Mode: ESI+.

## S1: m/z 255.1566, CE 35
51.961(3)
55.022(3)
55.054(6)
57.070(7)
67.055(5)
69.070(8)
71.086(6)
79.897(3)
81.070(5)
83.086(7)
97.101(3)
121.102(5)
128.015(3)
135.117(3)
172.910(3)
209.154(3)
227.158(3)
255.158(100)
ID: Ion formula C12H24NaO4+; adduct and structure open. Another ion of the same compound would help confirm this. Estimated probability 0.96. Observed at 9.1 min.
Peak formulas, by exact mass: 55.054 = C4H7+; 57.070 = C4H9+; 67.055 = C5H7+; 69.070 = C5H9+; 71.086 = C5H11+; 81.070 = C6H9+; 83.086 = C6H11+; 97.101 = C7H13+; 121.102 = C9H13+; 135.117 = C10H15+; 255.158 = C12H24NaO4+ precursor

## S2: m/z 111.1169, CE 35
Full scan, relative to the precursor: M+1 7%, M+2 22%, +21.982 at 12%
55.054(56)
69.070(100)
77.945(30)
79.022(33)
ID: Ion formula C8H15+; adduct and structure open. Estimated probability 1.00. Observed at 9.1 min.
Peak formulas, by exact mass: 55.054 = C4H7+ (loss of C4H8); 69.070 = C5H9+ (loss of C3H6)

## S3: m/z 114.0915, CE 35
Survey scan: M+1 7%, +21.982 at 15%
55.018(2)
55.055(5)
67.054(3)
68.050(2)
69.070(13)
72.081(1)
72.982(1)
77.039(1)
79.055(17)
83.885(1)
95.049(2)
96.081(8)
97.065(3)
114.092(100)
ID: Ion formula C6H12NO+; adduct and structure open. Estimated probability 1.00. Observed at 9.1 min.
Peak formulas, by exact mass: 55.018 = C3H3O+ (loss of C3H9N); 55.055 = C4H7+ (loss of C2H5NO); 67.054 = C5H7+ (loss of CH5NO); 68.050 = C4H6N+ (loss of C2H6O); 69.070 = C5H9+ (loss of CH3NO); 72.081 = C4H10N+ (loss of C2H2O); 79.055 = C6H7+ (loss of H2O + NH3); 96.081 = C6H10N+ (loss of H2O); 97.065 = C6H9O+ (loss of NH3); 114.092 = C6H12NO+ precursor

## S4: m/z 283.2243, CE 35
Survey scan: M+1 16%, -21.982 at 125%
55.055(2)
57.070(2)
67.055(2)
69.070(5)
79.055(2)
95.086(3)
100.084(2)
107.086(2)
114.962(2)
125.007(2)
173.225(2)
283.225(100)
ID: C15H32NaO3+; most likely C15H32O3 as [M+Na]+. No structure assigned. Another ion of the same compound would help confirm this. Estimated probability 0.90. Observed at 9.1 min.
Peak formulas, by exact mass: 55.055 = C4H7+; 57.070 = C4H9+; 67.055 = C5H7+; 69.070 = C5H9+; 79.055 = C6H7+; 95.086 = C7H11+; 107.086 = C8H11+; 283.225 = C15H32NaO3+ precursor

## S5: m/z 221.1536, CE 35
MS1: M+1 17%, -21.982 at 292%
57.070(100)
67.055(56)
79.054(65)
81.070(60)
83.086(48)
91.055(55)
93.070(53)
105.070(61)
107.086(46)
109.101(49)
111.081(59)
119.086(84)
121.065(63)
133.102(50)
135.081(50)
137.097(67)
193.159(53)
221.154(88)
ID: Ion formula C14H21O2+; adduct and structure open. Estimated probability 1.00. Observed at 9.1 min.
Peak formulas, by exact mass: 57.070 = C4H9+; 67.055 = C5H7+; 79.054 = C6H7+; 81.070 = C6H9+; 83.086 = C6H11+; 91.055 = C7H7+; 93.070 = C7H9+; 105.070 = C8H9+; 107.086 = C8H11+; 109.101 = C8H13+; 111.081 = C7H11O+; 119.086 = C9H11+; 121.065 = C8H9O+; 133.102 = C10H13+ (loss of C4H8O2); 135.081 = C9H11O+ (loss of C5H10O); 137.097 = C9H13O+ (loss of C5H8O); 193.159 = C13H21O+ (loss of CO); 221.154 = C14H21O2+ precursor

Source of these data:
Organism: Vibrio cholerae
Instrument: Thermo Fusion Orbitrap
Study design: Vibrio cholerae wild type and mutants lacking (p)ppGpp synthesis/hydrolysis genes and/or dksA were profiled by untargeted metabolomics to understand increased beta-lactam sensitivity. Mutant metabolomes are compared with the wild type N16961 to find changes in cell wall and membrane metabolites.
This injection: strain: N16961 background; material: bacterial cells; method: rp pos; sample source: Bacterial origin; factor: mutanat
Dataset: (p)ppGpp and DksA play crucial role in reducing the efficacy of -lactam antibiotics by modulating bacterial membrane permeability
